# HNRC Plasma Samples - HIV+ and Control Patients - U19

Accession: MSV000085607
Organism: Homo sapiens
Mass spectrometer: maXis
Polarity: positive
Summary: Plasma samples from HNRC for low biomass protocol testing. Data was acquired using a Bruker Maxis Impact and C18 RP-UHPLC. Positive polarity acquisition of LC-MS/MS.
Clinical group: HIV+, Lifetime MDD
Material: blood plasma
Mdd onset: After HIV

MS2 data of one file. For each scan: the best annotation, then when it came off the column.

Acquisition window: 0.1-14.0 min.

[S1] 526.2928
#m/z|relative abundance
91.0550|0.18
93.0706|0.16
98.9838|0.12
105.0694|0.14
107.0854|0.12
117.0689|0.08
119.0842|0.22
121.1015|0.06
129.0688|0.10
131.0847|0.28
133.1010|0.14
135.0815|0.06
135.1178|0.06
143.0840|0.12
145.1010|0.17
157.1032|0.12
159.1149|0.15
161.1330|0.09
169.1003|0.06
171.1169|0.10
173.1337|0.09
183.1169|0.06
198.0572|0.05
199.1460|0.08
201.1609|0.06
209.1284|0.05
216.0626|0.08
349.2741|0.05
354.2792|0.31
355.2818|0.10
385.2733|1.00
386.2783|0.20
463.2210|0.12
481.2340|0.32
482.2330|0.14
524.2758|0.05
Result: Level 3: LPE 22:6 | C27H44NO7P | [M+H]+. Eluted at 408 s.
Peak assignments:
  m/z 91.0550 C7H7+
  m/z 93.0706 C7H9+
  m/z 98.9838 H4O4P+
  m/z 105.0694 C8H9+
  m/z 107.0854 C8H11+
  m/z 117.0689 C9H9+
  m/z 121.1015 C9H13+
  m/z 129.0688 C10H9+
  m/z 131.0847 C10H11+
  m/z 133.1010 C10H13+
  m/z 145.1010 C11H13+
  m/z 161.1330 C12H17+
  m/z 169.1003 C13H13+
  m/z 171.1169 C13H15+
  m/z 183.1169 C14H15+
  m/z 216.0626 C5H15NO6P+
  m/z 349.2741 C22H37O3+
  m/z 354.2792 C24H36NO+
  m/z 385.2733 C25H37O3+
  m/z 481.2340 C25H38O7P+ loss of C2H7N

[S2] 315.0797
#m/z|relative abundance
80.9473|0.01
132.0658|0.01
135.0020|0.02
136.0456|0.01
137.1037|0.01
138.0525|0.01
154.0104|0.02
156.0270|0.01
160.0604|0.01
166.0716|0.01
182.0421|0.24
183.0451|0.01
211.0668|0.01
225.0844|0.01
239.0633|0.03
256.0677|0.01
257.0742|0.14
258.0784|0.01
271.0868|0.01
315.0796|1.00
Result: Formula C10H16N2O8, ion [M+Na]+. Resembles EDTA (O=C(O)CN(CCN(CC(=O)O)CC(=O)O)CC(=O)O) but not peak for peak; possibly an isomer. Belongs to Organic acids and derivatives > Carboxylic acids and derivatives. Eluted at 16 s.
Peak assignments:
  m/z 138.0525 C5H9NNaO2+
  m/z 154.0104 C4H5NNaO4+
  m/z 156.0270 C4H7NNaO4+
  m/z 182.0421 C6H9NNaO4+
  m/z 239.0633 C8H12N2NaO5+ loss of C2H4O3
  m/z 257.0742 C8H14N2NaO6+ loss of C2H2O2
  m/z 315.0796 C10H16N2NaO8+ precursor

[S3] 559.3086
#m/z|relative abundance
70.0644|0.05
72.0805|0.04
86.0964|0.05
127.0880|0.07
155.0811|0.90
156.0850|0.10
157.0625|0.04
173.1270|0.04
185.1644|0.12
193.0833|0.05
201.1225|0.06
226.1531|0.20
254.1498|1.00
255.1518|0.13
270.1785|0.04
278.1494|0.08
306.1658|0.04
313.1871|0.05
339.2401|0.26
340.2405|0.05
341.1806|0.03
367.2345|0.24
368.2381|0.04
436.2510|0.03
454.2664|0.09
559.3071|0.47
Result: Likely formula C24H42N6O9 ([M+H]+, ion C24H43N6O9+). Estimated probability 0.98. Eluted at 191 s.
Peak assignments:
  m/z 70.0644 C4H8N+
  m/z 72.0805 C4H10N+
  m/z 86.0964 C5H12N+
  m/z 155.0811 C7H11N2O2+
  m/z 185.1644 C10H21N2O+
  m/z 193.0833 C7H9N6O+
  m/z 201.1225 C9H17N2O3+
  m/z 226.1531 C9H18N6O+•
  m/z 254.1498 C12H20N3O3+
  m/z 278.1494 C14H20N3O3+
  m/z 306.1658 C12H24N3O6+
  m/z 313.1871 C14H25N4O4+
  m/z 454.2664 C21H36N5O6+
  m/z 559.3071 C24H43N6O9+ precursor
Chance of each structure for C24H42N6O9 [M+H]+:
  CC(C)CC(NC(=O)C(NC(=O)CNC(=O)C1CCCN1)C(C)C)C(=O)NC(CO)C(=O)NC(CO)C(=O)O 0.23
  CCC(C)C(NC(=O)C(NC(=O)CNC(=O)C1CCCN1)C(C)C)C(=O)NC(CO)C(=O)NC(CO)C(=O)O (in silico) 0.04
  something else 0.73

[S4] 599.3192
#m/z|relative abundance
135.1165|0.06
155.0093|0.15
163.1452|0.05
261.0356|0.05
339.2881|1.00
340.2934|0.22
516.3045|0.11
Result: Likely formula C27H51O12P ([M+H]+, ion C27H52O12P+). Likely class: Glycerophospholipids. Estimated probability 0.96. Eluted at 424 s.
Peak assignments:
  m/z 135.1165 C10H15+
  m/z 155.0093 C3H8O5P+
  m/z 261.0356 C6H14O9P+
  m/z 339.2881 C21H39O3+

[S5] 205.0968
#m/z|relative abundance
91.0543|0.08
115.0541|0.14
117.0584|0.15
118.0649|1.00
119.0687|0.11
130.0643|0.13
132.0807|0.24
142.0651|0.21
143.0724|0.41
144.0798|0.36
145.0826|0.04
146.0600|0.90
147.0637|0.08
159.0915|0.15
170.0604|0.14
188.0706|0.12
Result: [M+H]+, C11H12N2O2, NC(Cc1c[nH]c2ccccc12)C(=O)O, Tryptophan [level 2]. Eluted at 63 s.
Peak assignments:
  m/z 91.0543 C7H7+
  m/z 115.0541 C9H7+ loss of C2H6N2O2
  m/z 118.0649 C8H8N+ loss of C3H5NO2
  m/z 130.0643 C9H8N+ indolylmethyl (quinolinium)
  m/z 132.0807 C9H10N+ loss of C2H3NO2
  m/z 142.0651 C10H8N+ loss of CH5NO2
  m/z 143.0724 C10H9N+•
  m/z 144.0798 C10H10N+ loss of CH3NO2
  m/z 146.0600 C9H8NO+ loss of C2H5NO
  m/z 159.0915 C10H11N2+ tryptophan immonium
  m/z 170.0604 C11H8NO+ loss of H2O + NH3
  m/z 188.0706 C11H10NO2+ loss of NH3

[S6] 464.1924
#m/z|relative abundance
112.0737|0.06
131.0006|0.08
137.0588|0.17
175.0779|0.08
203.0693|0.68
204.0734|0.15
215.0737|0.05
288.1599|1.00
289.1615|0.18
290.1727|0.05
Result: Likely formula C23H29NO9 ([M+H]+, ion C23H30NO9+). Estimated probability 0.96. Eluted at 276 s.
Peak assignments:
  m/z 137.0588 C8H9O2+
  m/z 203.0693 C12H11O3+
  m/z 288.1599 C17H22NO3+
Chance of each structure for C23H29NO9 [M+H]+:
  COc1cc(C=CC=CC(=O)N2CCCCC2)ccc1OC1OC(C(=O)O)C(O)C(O)C1O (in silico) 0.21
  COc1ccc(C=CC=CC(=O)N2CCCCC2)cc1OC1OC(C(=O)O)C(O)C(O)C1O (in silico) 0.03
  something else 0.76

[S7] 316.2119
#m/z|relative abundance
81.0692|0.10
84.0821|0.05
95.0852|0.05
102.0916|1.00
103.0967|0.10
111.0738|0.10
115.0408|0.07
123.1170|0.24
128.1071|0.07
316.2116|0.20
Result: Likely formula C16H29NO5 ([M+H]+, ion C16H30NO5+). Likely class: Fatty Acyls. Estimated probability 0.90. Eluted at 181 s.
Peak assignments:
  m/z 81.0692 C6H9+
  m/z 95.0852 C7H11+
  m/z 102.0916 C5H12NO+
  m/z 123.1170 C9H15+
  m/z 128.1071 C7H14NO+
  m/z 316.2116 C16H30NO5+ precursor
Chance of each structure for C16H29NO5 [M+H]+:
  COC(=O)CCC(=O)OCCN1C(C)(C)CC(O)CC1(C)C 0.11
  CC1(C)CC(OC(=O)CCCC(=O)O)CC(C)(C)N1CCO (in silico) 0.03
  COC(=O)CCC(=O)OC1CC(C)(C)N(CCO)C(C)(C)C1 (in silico) 0.03
  something else 0.83

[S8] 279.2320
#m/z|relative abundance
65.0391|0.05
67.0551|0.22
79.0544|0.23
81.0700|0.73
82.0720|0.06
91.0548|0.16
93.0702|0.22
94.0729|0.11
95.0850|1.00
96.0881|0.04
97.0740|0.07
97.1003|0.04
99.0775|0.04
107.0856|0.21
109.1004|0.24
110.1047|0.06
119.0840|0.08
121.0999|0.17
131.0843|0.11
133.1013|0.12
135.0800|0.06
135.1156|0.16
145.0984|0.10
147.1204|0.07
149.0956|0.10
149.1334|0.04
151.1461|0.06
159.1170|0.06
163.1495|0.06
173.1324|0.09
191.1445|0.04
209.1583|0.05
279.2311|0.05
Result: Ion formula C18H31O2+; adduct and structure open. Likely class: Fatty Acyls. Estimated probability 1.00. Eluted at 424 s.
Peak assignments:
  m/z 65.0391 C5H5+
  m/z 79.0544 C6H7+
  m/z 81.0700 C6H9+
  m/z 91.0548 C7H7+
  m/z 93.0702 C7H9+
  m/z 95.0850 C7H11+
  m/z 107.0856 C8H11+
  m/z 109.1004 C8H13+
  m/z 131.0843 C10H11+
  m/z 133.1013 C10H13+
  m/z 135.0800 C9H11O+
  m/z 149.0956 C10H13O+
  m/z 279.2311 C18H31O2+ precursor

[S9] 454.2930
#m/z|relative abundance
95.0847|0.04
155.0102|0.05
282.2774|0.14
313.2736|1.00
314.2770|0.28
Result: Lipid: LPE 16:0 (C21H44NO7P, [M+H]+). Branching and the place of the chain on the backbone are not determined. Eluted at 418 s.
Peak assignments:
  m/z 155.0102 C3H8O5P+
  m/z 282.2774 C18H36NO+
  m/z 313.2736 C19H37O3+

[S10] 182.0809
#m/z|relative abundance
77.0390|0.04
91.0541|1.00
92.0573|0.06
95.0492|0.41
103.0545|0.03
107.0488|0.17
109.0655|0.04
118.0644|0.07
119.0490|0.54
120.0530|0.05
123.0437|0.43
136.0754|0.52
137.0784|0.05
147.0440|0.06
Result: Neutral formula C9H11NO3 ([M+H]+); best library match Tyrosine, SMILES NC(Cc1ccc(O)cc1)C(=O)O. Belongs to Organic acids and derivatives > Carboxylic acids and derivatives. Eluted at 21 s.
Peak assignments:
  m/z 77.0390 C6H5+ phenyl
  m/z 91.0541 C7H7+ benzyl/tropylium
  m/z 95.0492 C6H7O+ loss of C3H5NO2
  m/z 103.0545 C8H7+ loss of CH5NO3
  m/z 107.0488 C7H7O+ hydroxybenzyl
  m/z 109.0655 C7H9O+ loss of C2H3NO2
  m/z 118.0644 C8H8N+ loss of CH2O2 + H2O
  m/z 119.0490 C8H7O+ loss of CH5NO2
  m/z 123.0437 C7H7O2+ loss of C2H5NO
  m/z 136.0754 C8H10NO+ tyrosine immonium
  m/z 147.0440 C9H7O2+ loss of H2O + NH3

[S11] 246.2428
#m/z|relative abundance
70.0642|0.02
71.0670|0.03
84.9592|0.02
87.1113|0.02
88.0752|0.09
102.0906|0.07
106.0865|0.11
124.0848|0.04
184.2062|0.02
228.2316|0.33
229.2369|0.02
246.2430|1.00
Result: Ion formula C14H32NO2+; adduct and structure open. Estimated probability 1.00. Eluted at 305 s.
Peak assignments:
  m/z 184.2062 C12H26N+ loss of C2H6O2
  m/z 228.2316 C14H30NO+ loss of H2O
  m/z 246.2430 C14H32NO2+ precursor

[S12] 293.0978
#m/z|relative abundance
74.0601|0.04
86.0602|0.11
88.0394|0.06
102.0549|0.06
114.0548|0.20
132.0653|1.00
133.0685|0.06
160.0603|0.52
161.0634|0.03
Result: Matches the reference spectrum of EDTA. Formula C10H16N2O8, ion [M+H]+, structure O=C(O)CN(CCN(CC(=O)O)CC(=O)O)CC(=O)O. (Carboxylic acids and derivatives). Eluted at 16 s.
Peak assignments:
  m/z 74.0601 C3H8NO+
  m/z 86.0602 C4H8NO+
  m/z 88.0394 C3H6NO2+
  m/z 102.0549 C4H8NO2+
  m/z 114.0548 C5H8NO2+
  m/z 132.0653 C5H10NO3+
  m/z 160.0603 C6H10NO4+

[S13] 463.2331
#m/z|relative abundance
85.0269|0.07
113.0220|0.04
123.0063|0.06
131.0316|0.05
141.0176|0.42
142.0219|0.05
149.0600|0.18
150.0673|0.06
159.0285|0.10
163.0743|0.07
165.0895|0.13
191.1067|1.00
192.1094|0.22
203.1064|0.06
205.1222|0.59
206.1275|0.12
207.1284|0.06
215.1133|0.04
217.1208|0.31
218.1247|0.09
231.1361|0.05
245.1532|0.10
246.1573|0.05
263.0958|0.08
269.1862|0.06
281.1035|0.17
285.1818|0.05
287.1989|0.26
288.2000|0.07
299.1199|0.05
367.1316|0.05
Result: Ion formula C25H35O8+; adduct and structure open. Estimated probability 0.98. Eluted at 360 s.
Peak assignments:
  m/z 141.0176 C6H5O4+
  m/z 149.0600 C9H9O2+
  m/z 159.0285 C6H7O5+
  m/z 163.0743 C10H11O2+
  m/z 191.1067 C12H15O2+
  m/z 203.1064 C13H15O2+
  m/z 205.1222 C13H17O2+
  m/z 245.1532 C16H21O2+
  m/z 287.1989 C19H27O2+

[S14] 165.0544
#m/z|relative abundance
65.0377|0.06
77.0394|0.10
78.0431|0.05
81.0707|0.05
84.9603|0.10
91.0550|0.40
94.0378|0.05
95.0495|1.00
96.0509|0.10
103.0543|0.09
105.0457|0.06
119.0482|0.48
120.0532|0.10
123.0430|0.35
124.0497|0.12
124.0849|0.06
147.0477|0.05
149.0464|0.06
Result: Ion formula C9H9O3+; adduct and structure open. This ion alone may not settle the call. Estimated probability 0.96. Eluted at 21 s.
Peak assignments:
  m/z 65.0377 C5H5+
  m/z 77.0394 C6H5+ loss of C3H4O3
  m/z 81.0707 C6H9+ loss of C3O3
  m/z 91.0550 C7H7+ loss of C2H2O3
  m/z 95.0495 C6H7O+ loss of C3H2O2
  m/z 103.0543 C8H7+ loss of CH2O3
  m/z 119.0482 C8H7O+ loss of CH2O2
  m/z 123.0430 C7H7O2+ loss of C2H2O

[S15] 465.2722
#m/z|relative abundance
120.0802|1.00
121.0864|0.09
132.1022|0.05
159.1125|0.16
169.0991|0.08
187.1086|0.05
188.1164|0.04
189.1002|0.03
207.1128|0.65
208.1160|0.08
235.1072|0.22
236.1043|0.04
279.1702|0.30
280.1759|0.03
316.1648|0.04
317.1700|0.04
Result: Likely formula C23H36N4O6 ([M+H]+, ion C23H37N4O6+). Likely class: Polypeptides. Estimated probability 1.00. Eluted at 248 s.
Peak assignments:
  m/z 120.0802 C8H10N+
  m/z 132.1022 C6H14NO2+
  m/z 159.1125 C7H15N2O2+
  m/z 207.1128 C11H15N2O2+
  m/z 235.1072 C12H15N2O3+
  m/z 279.1702 C15H23N2O3+
Chance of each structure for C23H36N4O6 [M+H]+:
  CC(C)CC(NC(=O)C(Cc1ccccc1)NC(=O)C(CO)NC(=O)C(N)C(C)C)C(=O)O (in silico) 0.11
  CCC(C)C(NC(=O)C(Cc1ccccc1)NC(=O)C(CO)NC(=O)C(N)C(C)C)C(=O)O (in silico) 0.05
  something else 0.84

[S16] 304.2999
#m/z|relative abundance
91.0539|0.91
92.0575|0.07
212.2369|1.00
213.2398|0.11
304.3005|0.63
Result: Benzododecinium, CCCCCCCCCCCC[N+](C)(C)Cc1ccccc1 or a close isomer (C21H38N, [M]+). Likely class: Benzene and substituted derivatives. Estimated probability 0.97. Eluted at 411 s.
Peak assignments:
  m/z 91.0539 C7H7+
  m/z 212.2369 C14H30N+ loss of C7H8
  m/z 304.3005 C21H38N+ precursor
Chance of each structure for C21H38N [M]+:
  Benzododecinium, CCCCCCCCCCCC[N+](C)(C)Cc1ccccc1 0.97
  something else 0.03
